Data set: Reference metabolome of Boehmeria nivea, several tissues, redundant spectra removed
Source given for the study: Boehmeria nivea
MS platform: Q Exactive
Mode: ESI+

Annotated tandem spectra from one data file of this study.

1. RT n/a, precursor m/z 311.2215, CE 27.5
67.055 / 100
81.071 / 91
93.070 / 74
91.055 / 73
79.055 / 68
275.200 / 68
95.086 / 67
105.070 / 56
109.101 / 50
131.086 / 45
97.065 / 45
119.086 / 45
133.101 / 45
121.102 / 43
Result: Composition C18H31O4+; not identified further.
Peak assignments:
- 275.200 = C18H27O2+
- 133.101 = C10H13+
- 131.086 = C10H11+
- 121.102 = C9H13+
- 119.086 = C9H11+
- 109.101 = C8H13+
- 105.070 = C8H9+
- 97.065 = C6H9O+
- 95.086 = C7H11+
- 93.070 = C7H9+
- 91.055 = C7H7+
- 81.071 = C6H9+
- 79.055 = C6H7+
- 67.055 = C5H7+

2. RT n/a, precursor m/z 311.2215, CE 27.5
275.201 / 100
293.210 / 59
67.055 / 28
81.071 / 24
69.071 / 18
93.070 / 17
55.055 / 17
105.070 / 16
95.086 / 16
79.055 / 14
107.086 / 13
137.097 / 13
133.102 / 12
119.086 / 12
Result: Composition C18H31O4+; not identified further. Likely class: Fatty Acyls.
Peak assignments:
- 275.201 = C18H27O2+
- 137.097 = C9H13O+
- 133.102 = C10H13+
- 119.086 = C9H11+
- 107.086 = C8H11+
- 105.070 = C8H9+
- 95.086 = C7H11+
- 93.070 = C7H9+
- 81.071 = C6H9+
- 79.055 = C6H7+
- 69.071 = C5H9+
- 67.055 = C5H7+
- 55.055 = C4H7+

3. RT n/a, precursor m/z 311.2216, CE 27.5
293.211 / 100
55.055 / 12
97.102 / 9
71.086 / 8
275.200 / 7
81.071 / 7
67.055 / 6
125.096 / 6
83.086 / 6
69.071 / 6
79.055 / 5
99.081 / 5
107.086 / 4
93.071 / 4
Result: Composition C18H31O4+; not identified further.
Peak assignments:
- 293.211 = C18H29O3+
- 275.200 = C18H27O2+
- 125.096 = C8H13O+
- 107.086 = C8H11+
- 99.081 = C6H11O+
- 97.102 = C7H13+
- 83.086 = C6H11+
- 81.071 = C6H9+
- 79.055 = C6H7+
- 71.086 = C5H11+
- 69.071 = C5H9+
- 67.055 = C5H7+
- 55.055 = C4H7+

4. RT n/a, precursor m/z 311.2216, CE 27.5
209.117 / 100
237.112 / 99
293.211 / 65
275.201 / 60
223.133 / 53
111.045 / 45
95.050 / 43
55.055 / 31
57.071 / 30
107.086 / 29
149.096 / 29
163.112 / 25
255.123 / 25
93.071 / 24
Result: Composition C18H31O4+; not identified further.
Peak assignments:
- 275.201 = C18H27O2+
- 223.133 = C13H19O3+
- 209.117 = C12H17O3+
- 163.112 = C11H15O+
- 149.096 = C10H13O+
- 111.045 = C6H7O2+
- 107.086 = C8H11+
- 95.050 = C6H7O+
- 93.071 = C7H9+
- 57.071 = C4H9+
- 55.055 = C4H7+

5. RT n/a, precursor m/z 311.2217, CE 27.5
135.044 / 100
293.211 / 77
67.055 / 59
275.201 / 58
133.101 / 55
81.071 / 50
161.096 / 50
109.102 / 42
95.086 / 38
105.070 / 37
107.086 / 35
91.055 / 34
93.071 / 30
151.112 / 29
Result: Composition C18H31O4+; not identified further.
Peak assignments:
- 293.211 = C18H29O3+
- 275.201 = C18H27O2+
- 161.096 = C11H13O+
- 151.112 = C10H15O+
- 135.044 = C8H7O2+
- 133.101 = C10H13+
- 109.102 = C8H13+
- 107.086 = C8H11+
- 105.070 = C8H9+
- 95.086 = C7H11+
- 93.071 = C7H9+
- 91.055 = C7H7+
- 81.071 = C6H9+
- 67.055 = C5H7+

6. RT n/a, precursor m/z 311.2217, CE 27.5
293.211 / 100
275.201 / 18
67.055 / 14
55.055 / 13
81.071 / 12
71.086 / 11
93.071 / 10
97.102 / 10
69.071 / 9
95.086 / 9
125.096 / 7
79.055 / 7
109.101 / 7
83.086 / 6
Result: Composition C18H31O4+; not identified further.
Peak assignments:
- 293.211 = C18H29O3+
- 275.201 = C18H27O2+
- 125.096 = C8H13O+
- 109.101 = C8H13+
- 97.102 = C7H13+
- 95.086 = C7H11+
- 93.071 = C7H9+
- 83.086 = C6H11+
- 81.071 = C6H9+
- 79.055 = C6H7+
- 71.086 = C5H11+
- 69.071 = C5H9+
- 67.055 = C5H7+
- 55.055 = C4H7+

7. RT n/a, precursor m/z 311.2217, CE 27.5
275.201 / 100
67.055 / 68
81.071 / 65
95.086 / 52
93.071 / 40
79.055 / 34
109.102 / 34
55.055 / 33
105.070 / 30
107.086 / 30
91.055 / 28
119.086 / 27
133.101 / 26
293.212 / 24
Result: Composition C18H31O4+; not identified further.
Peak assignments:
- 293.212 = C18H29O3+
- 275.201 = C18H27O2+
- 133.101 = C10H13+
- 119.086 = C9H11+
- 109.102 = C8H13+
- 107.086 = C8H11+
- 105.070 = C8H9+
- 95.086 = C7H11+
- 93.071 = C7H9+
- 91.055 = C7H7+
- 81.071 = C6H9+
- 79.055 = C6H7+
- 67.055 = C5H7+
- 55.055 = C4H7+

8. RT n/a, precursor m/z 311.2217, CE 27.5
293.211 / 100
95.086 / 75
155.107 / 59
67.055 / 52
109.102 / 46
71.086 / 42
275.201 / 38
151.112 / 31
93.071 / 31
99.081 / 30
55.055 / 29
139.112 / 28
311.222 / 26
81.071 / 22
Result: Composition C18H31O4+; not identified further.
Peak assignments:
- 311.222 = C18H31O4+ (precursor)
- 293.211 = C18H29O3+
- 275.201 = C18H27O2+
- 155.107 = C9H15O2+
- 151.112 = C10H15O+
- 139.112 = C9H15O+
- 109.102 = C8H13+
- 99.081 = C6H11O+
- 95.086 = C7H11+
- 93.071 = C7H9+
- 81.071 = C6H9+
- 71.086 = C5H11+
- 67.055 = C5H7+
- 55.055 = C4H7+

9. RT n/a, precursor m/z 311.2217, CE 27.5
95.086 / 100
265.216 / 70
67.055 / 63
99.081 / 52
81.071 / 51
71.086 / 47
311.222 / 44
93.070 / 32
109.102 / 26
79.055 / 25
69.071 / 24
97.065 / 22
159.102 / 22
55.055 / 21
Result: Composition C18H31O4+; not identified further.
Peak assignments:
- 311.222 = C18H31O4+ (precursor)
- 265.216 = C17H29O2+
- 159.102 = C8H15O3+
- 109.102 = C8H13+
- 99.081 = C6H11O+
- 97.065 = C6H9O+
- 95.086 = C7H11+
- 93.070 = C7H9+
- 81.071 = C6H9+
- 79.055 = C6H7+
- 71.086 = C5H11+
- 69.071 = C5H9+
- 67.055 = C5H7+
- 55.055 = C4H7+

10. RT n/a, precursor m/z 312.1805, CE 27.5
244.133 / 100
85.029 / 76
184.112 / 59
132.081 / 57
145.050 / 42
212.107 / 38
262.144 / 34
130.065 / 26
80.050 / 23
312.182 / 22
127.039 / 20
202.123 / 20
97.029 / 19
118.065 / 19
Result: Likely formula C16H25NO5 ([M+H]+, ion C16H26NO5+).
Peak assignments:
- 312.182 = C16H26NO5+ (precursor)
- 262.144 = C15H20NO3+
- 244.133 = C15H18NO2+
- 212.107 = C14H14NO+
- 202.123 = C13H16NO+
- 184.112 = C13H14N+
- 145.050 = C6H9O4+
- 132.081 = C9H10N+
- 130.065 = C9H8N+
- 127.039 = C6H7O3+
- 118.065 = C8H8N+
- 97.029 = C5H5O2+
- 85.029 = C4H5O2+
- 80.050 = C5H6N+

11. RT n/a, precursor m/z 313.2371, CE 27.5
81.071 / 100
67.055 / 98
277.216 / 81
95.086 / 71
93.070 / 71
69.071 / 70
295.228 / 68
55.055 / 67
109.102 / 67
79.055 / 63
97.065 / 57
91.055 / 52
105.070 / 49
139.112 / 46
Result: Composition C18H33O4+; not identified further.
Peak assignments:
- 295.228 = C18H31O3+
- 277.216 = C18H29O2+
- 139.112 = C9H15O+
- 109.102 = C8H13+
- 105.070 = C8H9+
- 97.065 = C6H9O+
- 95.086 = C7H11+
- 93.070 = C7H9+
- 91.055 = C7H7+
- 81.071 = C6H9+
- 79.055 = C6H7+
- 69.071 = C5H9+
- 67.055 = C5H7+
- 55.055 = C4H7+

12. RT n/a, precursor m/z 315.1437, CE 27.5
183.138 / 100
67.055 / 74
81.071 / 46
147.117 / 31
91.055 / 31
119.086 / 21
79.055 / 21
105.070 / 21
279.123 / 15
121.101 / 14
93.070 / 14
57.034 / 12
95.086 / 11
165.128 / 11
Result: Composition C15H23O7+; not identified further.
Peak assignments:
- 279.123 = C15H19O5+
- 183.138 = C11H19O2+
- 165.128 = C11H17O+
- 147.117 = C11H15+
- 121.101 = C9H13+
- 119.086 = C9H11+
- 105.070 = C8H9+
- 95.086 = C7H11+
- 93.070 = C7H9+
- 91.055 = C7H7+
- 81.071 = C6H9+
- 79.055 = C6H7+
- 67.055 = C5H7+
- 57.034 = C3H5O+

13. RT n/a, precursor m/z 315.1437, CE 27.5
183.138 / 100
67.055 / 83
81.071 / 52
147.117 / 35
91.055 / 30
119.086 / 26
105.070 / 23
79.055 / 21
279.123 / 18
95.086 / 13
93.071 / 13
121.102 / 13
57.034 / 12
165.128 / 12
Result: Composition C15H23O7+; not identified further.
Peak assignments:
- 279.123 = C15H19O5+
- 183.138 = C11H19O2+
- 165.128 = C11H17O+
- 147.117 = C11H15+
- 121.102 = C9H13+
- 119.086 = C9H11+
- 105.070 = C8H9+
- 95.086 = C7H11+
- 93.071 = C7H9+
- 91.055 = C7H7+
- 81.071 = C6H9+
- 79.055 = C6H7+
- 67.055 = C5H7+
- 57.034 = C3H5O+

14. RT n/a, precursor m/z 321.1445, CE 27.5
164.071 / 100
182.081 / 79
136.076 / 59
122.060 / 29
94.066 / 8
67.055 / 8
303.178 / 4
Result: Composition C16H21N2O5+; not identified further.
Peak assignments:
- 182.081 = C9H12NO3+
- 164.071 = C9H10NO2+
- 136.076 = C8H10NO+
- 122.060 = C7H8NO+
- 94.066 = C6H8N+
- 67.055 = C5H7+

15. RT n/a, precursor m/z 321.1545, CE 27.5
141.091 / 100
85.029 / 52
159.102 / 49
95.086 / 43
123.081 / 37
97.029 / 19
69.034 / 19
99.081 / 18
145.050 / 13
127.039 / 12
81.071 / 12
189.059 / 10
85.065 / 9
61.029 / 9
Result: Composition C14H25O8+; not identified further.
Peak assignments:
- 159.102 = C8H15O3+
- 145.050 = C6H9O4+
- 141.091 = C8H13O2+
- 127.039 = C6H7O3+
- 123.081 = C8H11O+
- 99.081 = C6H11O+
- 97.029 = C5H5O2+
- 95.086 = C7H11+
- 85.065 = C5H9O+
- 85.029 = C4H5O2+
- 81.071 = C6H9+
- 69.034 = C4H5O+
- 61.029 = C2H5O2+

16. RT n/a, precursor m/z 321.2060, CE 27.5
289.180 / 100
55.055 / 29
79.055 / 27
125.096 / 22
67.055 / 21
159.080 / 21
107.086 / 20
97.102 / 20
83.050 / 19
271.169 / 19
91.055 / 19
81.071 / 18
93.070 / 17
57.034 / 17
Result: Composition C19H29O4+; not identified further.
Peak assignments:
- 289.180 = C18H25O3+
- 271.169 = C18H23O2+
- 159.080 = C11H11O+
- 125.096 = C8H13O+
- 107.086 = C8H11+
- 97.102 = C7H13+
- 93.070 = C7H9+
- 91.055 = C7H7+
- 83.050 = C5H7O+
- 81.071 = C6H9+
- 79.055 = C6H7+
- 67.055 = C5H7+
- 57.034 = C3H5O+
- 55.055 = C4H7+
Candidates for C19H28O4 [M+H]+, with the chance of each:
- CCC(=O)C=CC1=C(CCCCCCCC(=O)OC)C(=O)CC1 (0.11)
- CCC1=C(C=CC(=O)CCCCCCCC(=O)OC)CCC1=O (0.08)
- none of these (0.81)

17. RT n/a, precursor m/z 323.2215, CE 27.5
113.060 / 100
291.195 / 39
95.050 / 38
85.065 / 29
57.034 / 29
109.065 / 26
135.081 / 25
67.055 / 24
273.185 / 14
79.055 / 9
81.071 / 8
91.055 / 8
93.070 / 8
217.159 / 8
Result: Composition C19H31O4+; not identified further.
Peak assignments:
- 291.195 = C18H27O3+
- 217.159 = C15H21O+
- 135.081 = C9H11O+
- 113.060 = C6H9O2+
- 109.065 = C7H9O+
- 95.050 = C6H7O+
- 93.070 = C7H9+
- 91.055 = C7H7+
- 85.065 = C5H9O+
- 81.071 = C6H9+
- 79.055 = C6H7+
- 67.055 = C5H7+
- 57.034 = C3H5O+

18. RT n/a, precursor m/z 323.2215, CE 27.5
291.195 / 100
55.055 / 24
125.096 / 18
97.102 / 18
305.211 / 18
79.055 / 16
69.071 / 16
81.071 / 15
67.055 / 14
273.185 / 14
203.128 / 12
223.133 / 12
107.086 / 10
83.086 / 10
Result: Composition C19H31O4+; not identified further.
Peak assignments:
- 305.211 = C19H29O3+
- 291.195 = C18H27O3+
- 273.185 = C18H25O2+
- 223.133 = C13H19O3+
- 203.128 = C10H19O4+
- 125.096 = C8H13O+
- 107.086 = C8H11+
- 97.102 = C7H13+
- 83.086 = C6H11+
- 81.071 = C6H9+
- 79.055 = C6H7+
- 69.071 = C5H9+
- 67.055 = C5H7+
- 55.055 = C4H7+

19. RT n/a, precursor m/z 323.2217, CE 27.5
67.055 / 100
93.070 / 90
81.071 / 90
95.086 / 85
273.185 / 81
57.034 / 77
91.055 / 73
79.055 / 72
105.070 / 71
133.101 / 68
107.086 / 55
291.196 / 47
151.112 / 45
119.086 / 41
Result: Composition C19H31O4+; not identified further.
Peak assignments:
- 291.196 = C18H27O3+
- 273.185 = C18H25O2+
- 151.112 = C10H15O+
- 133.101 = C10H13+
- 119.086 = C9H11+
- 107.086 = C8H11+
- 105.070 = C8H9+
- 95.086 = C7H11+
- 93.070 = C7H9+
- 91.055 = C7H7+
- 81.071 = C6H9+
- 79.055 = C6H7+
- 67.055 = C5H7+
- 57.034 = C3H5O+

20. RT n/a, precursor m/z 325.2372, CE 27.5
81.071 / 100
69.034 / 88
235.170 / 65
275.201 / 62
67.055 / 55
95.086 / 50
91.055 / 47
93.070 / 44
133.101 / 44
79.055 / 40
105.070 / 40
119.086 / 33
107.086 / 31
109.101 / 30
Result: Composition C19H33O4+; not identified further.
Peak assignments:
- 275.201 = C18H27O2+
- 235.170 = C15H23O2+
- 133.101 = C10H13+
- 119.086 = C9H11+
- 109.101 = C8H13+
- 107.086 = C8H11+
- 105.070 = C8H9+
- 95.086 = C7H11+
- 93.070 = C7H9+
- 91.055 = C7H7+
- 81.071 = C6H9+
- 79.055 = C6H7+
- 69.034 = C4H5O+
- 67.055 = C5H7+

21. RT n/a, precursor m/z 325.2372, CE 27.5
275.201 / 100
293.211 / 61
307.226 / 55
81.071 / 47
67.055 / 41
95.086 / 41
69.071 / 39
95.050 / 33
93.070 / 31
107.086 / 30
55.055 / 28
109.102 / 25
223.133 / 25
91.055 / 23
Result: Likely formula C19H32O4 ([M+H]+, ion C19H33O4+).
Peak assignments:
- 293.211 = C18H29O3+
- 275.201 = C18H27O2+
- 223.133 = C13H19O3+
- 109.102 = C8H13+
- 107.086 = C8H11+
- 95.086 = C7H11+
- 95.050 = C6H7O+
- 93.070 = C7H9+
- 91.055 = C7H7+
- 81.071 = C6H9+
- 69.071 = C5H9+
- 67.055 = C5H7+
- 55.055 = C4H7+

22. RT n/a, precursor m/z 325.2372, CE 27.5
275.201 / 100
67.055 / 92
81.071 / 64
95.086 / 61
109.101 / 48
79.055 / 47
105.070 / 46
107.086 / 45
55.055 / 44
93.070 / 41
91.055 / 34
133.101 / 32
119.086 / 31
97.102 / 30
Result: Composition C19H33O4+; not identified further.
Peak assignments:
- 275.201 = C18H27O2+
- 133.101 = C10H13+
- 119.086 = C9H11+
- 109.101 = C8H13+
- 107.086 = C8H11+
- 105.070 = C8H9+
- 97.102 = C7H13+
- 95.086 = C7H11+
- 93.070 = C7H9+
- 91.055 = C7H7+
- 81.071 = C6H9+
- 79.055 = C6H7+
- 67.055 = C5H7+
- 55.055 = C4H7+

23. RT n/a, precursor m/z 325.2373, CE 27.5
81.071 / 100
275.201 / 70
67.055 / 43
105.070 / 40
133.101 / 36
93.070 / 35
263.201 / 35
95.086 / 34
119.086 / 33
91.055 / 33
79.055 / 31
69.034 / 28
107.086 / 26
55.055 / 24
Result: Composition C19H33O4+; not identified further.
Peak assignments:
- 275.201 = C18H27O2+
- 263.201 = C17H27O2+
- 133.101 = C10H13+
- 119.086 = C9H11+
- 107.086 = C8H11+
- 105.070 = C8H9+
- 95.086 = C7H11+
- 93.070 = C7H9+
- 91.055 = C7H7+
- 81.071 = C6H9+
- 79.055 = C6H7+
- 69.034 = C4H5O+
- 67.055 = C5H7+
- 55.055 = C4H7+

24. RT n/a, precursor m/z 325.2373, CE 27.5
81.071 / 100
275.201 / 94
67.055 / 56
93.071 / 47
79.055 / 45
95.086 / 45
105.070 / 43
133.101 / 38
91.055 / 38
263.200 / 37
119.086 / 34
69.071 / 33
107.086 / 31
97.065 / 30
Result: Composition C19H33O4+; not identified further.
Peak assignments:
- 275.201 = C18H27O2+
- 133.101 = C10H13+
- 119.086 = C9H11+
- 107.086 = C8H11+
- 105.070 = C8H9+
- 97.065 = C6H9O+
- 95.086 = C7H11+
- 93.071 = C7H9+
- 91.055 = C7H7+
- 81.071 = C6H9+
- 79.055 = C6H7+
- 69.071 = C5H9+
- 67.055 = C5H7+

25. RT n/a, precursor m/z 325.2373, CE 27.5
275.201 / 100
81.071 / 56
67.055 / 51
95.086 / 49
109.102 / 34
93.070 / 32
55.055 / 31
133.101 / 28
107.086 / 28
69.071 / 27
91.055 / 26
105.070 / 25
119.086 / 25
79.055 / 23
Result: Composition C19H33O4+; not identified further.
Peak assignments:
- 275.201 = C18H27O2+
- 133.101 = C10H13+
- 119.086 = C9H11+
- 109.102 = C8H13+
- 107.086 = C8H11+
- 105.070 = C8H9+
- 95.086 = C7H11+
- 93.070 = C7H9+
- 91.055 = C7H7+
- 81.071 = C6H9+
- 79.055 = C6H7+
- 69.071 = C5H9+
- 67.055 = C5H7+
- 55.055 = C4H7+

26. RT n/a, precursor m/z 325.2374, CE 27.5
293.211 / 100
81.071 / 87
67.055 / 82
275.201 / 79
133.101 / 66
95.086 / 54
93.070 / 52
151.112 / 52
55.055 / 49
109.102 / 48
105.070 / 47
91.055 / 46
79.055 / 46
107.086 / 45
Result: Composition C19H33O4+; not identified further.
Peak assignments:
- 293.211 = C18H29O3+
- 275.201 = C18H27O2+
- 151.112 = C10H15O+
- 133.101 = C10H13+
- 109.102 = C8H13+
- 107.086 = C8H11+
- 105.070 = C8H9+
- 95.086 = C7H11+
- 93.070 = C7H9+
- 91.055 = C7H7+
- 81.071 = C6H9+
- 79.055 = C6H7+
- 67.055 = C5H7+
- 55.055 = C4H7+

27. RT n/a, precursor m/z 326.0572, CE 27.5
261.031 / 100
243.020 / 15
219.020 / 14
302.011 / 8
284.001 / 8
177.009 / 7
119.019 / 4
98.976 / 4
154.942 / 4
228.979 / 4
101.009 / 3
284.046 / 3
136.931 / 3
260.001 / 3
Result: Not annotated.

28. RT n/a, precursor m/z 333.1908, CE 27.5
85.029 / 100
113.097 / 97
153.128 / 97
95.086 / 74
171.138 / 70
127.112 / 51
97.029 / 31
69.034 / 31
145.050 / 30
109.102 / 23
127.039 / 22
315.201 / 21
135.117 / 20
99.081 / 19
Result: Composition C16H29O7+; not identified further.
Peak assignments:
- 171.138 = C10H19O2+
- 153.128 = C10H17O+
- 145.050 = C6H9O4+
- 135.117 = C10H15+
- 127.112 = C8H15O+
- 127.039 = C6H7O3+
- 113.097 = C7H13O+
- 109.102 = C8H13+
- 99.081 = C6H11O+
- 97.029 = C5H5O2+
- 95.086 = C7H11+
- 85.029 = C4H5O2+
- 69.034 = C4H5O+

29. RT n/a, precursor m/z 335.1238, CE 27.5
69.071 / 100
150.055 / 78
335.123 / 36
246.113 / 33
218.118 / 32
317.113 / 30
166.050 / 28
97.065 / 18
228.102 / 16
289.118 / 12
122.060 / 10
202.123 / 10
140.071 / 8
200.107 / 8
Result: Composition C16H19N2O6+; not identified further.
Peak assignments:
- 335.123 = C16H19N2O6+ (precursor)
- 289.118 = C15H17N2O4+
- 246.113 = C14H16NO3+
- 228.102 = C14H14NO2+
- 218.118 = C13H16NO2+
- 202.123 = C13H16NO+
- 200.107 = C13H14NO+
- 166.050 = C8H8NO3+
- 150.055 = C8H8NO2+
- 140.071 = C7H10NO2+
- 122.060 = C7H8NO+
- 97.065 = C6H9O+
- 69.071 = C5H9+

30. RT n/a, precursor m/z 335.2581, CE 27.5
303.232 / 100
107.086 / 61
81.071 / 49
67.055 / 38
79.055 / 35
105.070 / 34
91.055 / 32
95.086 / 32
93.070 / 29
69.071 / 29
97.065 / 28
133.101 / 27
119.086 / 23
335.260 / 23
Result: Composition C21H35O3+; not identified further.
Peak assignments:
- 335.260 = C21H35O3+ (precursor)
- 303.232 = C20H31O2+
- 133.101 = C10H13+
- 119.086 = C9H11+
- 107.086 = C8H11+
- 105.070 = C8H9+
- 97.065 = C6H9O+
- 95.086 = C7H11+
- 93.070 = C7H9+
- 91.055 = C7H7+
- 81.071 = C6H9+
- 79.055 = C6H7+
- 69.071 = C5H9+
- 67.055 = C5H7+

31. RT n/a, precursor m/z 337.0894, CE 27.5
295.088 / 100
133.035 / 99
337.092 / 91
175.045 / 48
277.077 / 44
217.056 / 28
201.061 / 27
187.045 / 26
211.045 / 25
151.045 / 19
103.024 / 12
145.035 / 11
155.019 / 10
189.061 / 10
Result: Unassigned.

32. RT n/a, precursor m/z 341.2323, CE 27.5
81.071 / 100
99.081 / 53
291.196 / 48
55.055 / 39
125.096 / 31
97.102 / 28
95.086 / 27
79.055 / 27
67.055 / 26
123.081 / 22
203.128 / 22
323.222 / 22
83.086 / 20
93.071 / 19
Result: Composition C19H33O5+; not identified further.
Peak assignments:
- 323.222 = C19H31O4+
- 291.196 = C18H27O3+
- 203.128 = C10H19O4+
- 125.096 = C8H13O+
- 123.081 = C8H11O+
- 99.081 = C6H11O+
- 97.102 = C7H13+
- 95.086 = C7H11+
- 93.071 = C7H9+
- 83.086 = C6H11+
- 81.071 = C6H9+
- 79.055 = C6H7+
- 67.055 = C5H7+
- 55.055 = C4H7+

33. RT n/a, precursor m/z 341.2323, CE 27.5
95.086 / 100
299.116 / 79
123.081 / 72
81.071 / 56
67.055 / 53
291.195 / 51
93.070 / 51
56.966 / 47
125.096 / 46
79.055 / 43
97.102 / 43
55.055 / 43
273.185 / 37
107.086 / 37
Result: Likely formula C19H32O5 ([M+H]+, ion C19H33O5+).
Peak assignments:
- 291.195 = C18H27O3+
- 273.185 = C18H25O2+
- 125.096 = C8H13O+
- 123.081 = C8H11O+
- 107.086 = C8H11+
- 97.102 = C7H13+
- 95.086 = C7H11+
- 93.070 = C7H9+
- 81.071 = C6H9+
- 79.055 = C6H7+
- 67.055 = C5H7+
- 55.055 = C4H7+
